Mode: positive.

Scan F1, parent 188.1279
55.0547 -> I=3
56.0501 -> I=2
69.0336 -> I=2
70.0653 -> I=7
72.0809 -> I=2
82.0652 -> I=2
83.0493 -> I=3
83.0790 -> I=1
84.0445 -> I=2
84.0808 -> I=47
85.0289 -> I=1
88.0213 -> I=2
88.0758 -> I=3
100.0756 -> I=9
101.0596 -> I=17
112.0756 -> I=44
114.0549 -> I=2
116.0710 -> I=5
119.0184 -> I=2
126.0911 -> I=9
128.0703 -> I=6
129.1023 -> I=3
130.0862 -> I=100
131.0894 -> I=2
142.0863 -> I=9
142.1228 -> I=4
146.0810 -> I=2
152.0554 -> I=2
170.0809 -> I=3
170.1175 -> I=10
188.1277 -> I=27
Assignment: C9H18NO3+; most likely C9H17NO3 as [M+H]+. No structure assigned. Confidence 0.88. Elutes at 0.3 min.
Annotated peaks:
- 188.1277: precursor
- 170.1175: C9H16NO2+
- 142.0863: C7H12NO2+
- 130.0862: C6H12NO2+
- 128.0703: C6H10NO2+
- 126.0911: C7H12NO+
- 116.0710: C5H10NO2+
- 112.0756: C6H10NO+
- 101.0596: C5H9O2+
- 100.0756: C5H10NO+
- 84.0808: C5H10N+
- 70.0653: C4H8N+

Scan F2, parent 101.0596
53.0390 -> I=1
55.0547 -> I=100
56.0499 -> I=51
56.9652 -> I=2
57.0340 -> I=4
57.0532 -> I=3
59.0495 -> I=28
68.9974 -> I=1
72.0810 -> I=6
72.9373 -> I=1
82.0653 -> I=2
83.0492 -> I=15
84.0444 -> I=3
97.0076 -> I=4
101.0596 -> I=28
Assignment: C5H9O2+; most likely C5H8O2 as [M+H]+. No structure assigned. Confidence 0.98. Elutes at 0.3 min.
Possible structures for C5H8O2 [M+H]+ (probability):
- 5-valerolactone, O=C1CCCCO1 0.25
- 4-pentenoic acid, C=CCCC(=O)O 0.05
- Gamma-Valerolactone, CC1CCC(=O)O1 0.05
- Glutaraldehyde, O=CCCCC=O 0.03
- not listed 0.62
Annotated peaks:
- 101.0596: precursor
- 83.0492: C5H7O+
- 59.0495: C3H7O+
- 55.0547: C4H7+

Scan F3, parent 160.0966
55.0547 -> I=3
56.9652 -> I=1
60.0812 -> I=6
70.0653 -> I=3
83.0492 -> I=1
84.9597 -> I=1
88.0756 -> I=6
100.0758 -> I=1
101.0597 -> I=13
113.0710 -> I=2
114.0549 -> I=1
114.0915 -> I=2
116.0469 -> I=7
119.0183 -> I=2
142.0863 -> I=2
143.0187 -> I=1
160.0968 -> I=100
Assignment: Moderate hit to C2:0 N-Acyl 5-aminovaleric acid, O=C(C)NCCCCC(=O)O; C7H13NO3 as [M+H]+. The formula is firmer than the structure. Elutes at 0.3 min.
Annotated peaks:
- 160.0968: precursor
- 114.0915: C6H12NO+
- 101.0597: C5H9O2+
- 100.0758: C5H10NO+
- 88.0756: C4H10NO+
- 83.0492: C5H7O+
- 70.0653: C4H8N+
- 60.0812: C3H10N+
- 55.0547: C4H7+

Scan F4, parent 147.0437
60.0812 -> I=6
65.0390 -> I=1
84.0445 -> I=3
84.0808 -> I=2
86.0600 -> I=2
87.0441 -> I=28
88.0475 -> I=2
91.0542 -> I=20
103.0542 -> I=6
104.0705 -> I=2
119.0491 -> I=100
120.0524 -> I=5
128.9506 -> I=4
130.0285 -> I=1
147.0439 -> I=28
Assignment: Composition C9H7O2+; not identified further. Confidence 1.00. Elutes at 0.4 min.
Annotated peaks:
- 147.0439: precursor
- 119.0491: C8H7O+
- 103.0542: C8H7+
- 91.0542: C7H7+

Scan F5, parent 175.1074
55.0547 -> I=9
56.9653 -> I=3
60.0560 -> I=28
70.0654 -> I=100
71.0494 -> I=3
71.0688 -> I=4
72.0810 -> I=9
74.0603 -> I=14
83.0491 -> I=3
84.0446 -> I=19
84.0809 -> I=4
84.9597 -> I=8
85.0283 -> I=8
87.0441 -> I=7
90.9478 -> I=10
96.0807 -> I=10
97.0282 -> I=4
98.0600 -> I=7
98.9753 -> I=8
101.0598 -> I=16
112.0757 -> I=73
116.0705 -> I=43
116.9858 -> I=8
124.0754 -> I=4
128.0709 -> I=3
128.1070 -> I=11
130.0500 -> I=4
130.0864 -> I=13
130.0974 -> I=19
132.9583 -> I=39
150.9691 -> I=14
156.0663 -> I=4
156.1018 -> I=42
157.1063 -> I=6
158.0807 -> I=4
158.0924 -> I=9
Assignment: C7H15N2O3+; most likely C7H14N2O3 as [M+H]+. No structure assigned. Class: Carboxylic acids and derivatives. Confidence 0.91. Elutes at 0.3 min.
Annotated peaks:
- 130.0864: C6H12NO2+
- 130.0500: C5H8NO3+
- 116.0705: C5H10NO2+
- 112.0757: C6H10NO+
- 101.0598: C5H9O2+
- 98.0600: C5H8NO+
- 97.0282: C5H5O2+
- 96.0807: C6H10N+
- 87.0441: C4H7O2+
- 85.0283: C4H5O2+
- 84.0446: C4H6NO+
- 74.0603: C3H8NO+
- 72.0810: C4H10N+
- 70.0654: C4H8N+
- 55.0547: C4H7+

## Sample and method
Sample origin: Homo sapiens
Acquired on: Q Exactive
Sample metadata: time: visit 1; treatment: baseline (normal sleep); material: stool; extract: ethanol-water (9:1); method: C18 reverse phase, positive mode, Q Exactive
Study: ONR Primary - Stool
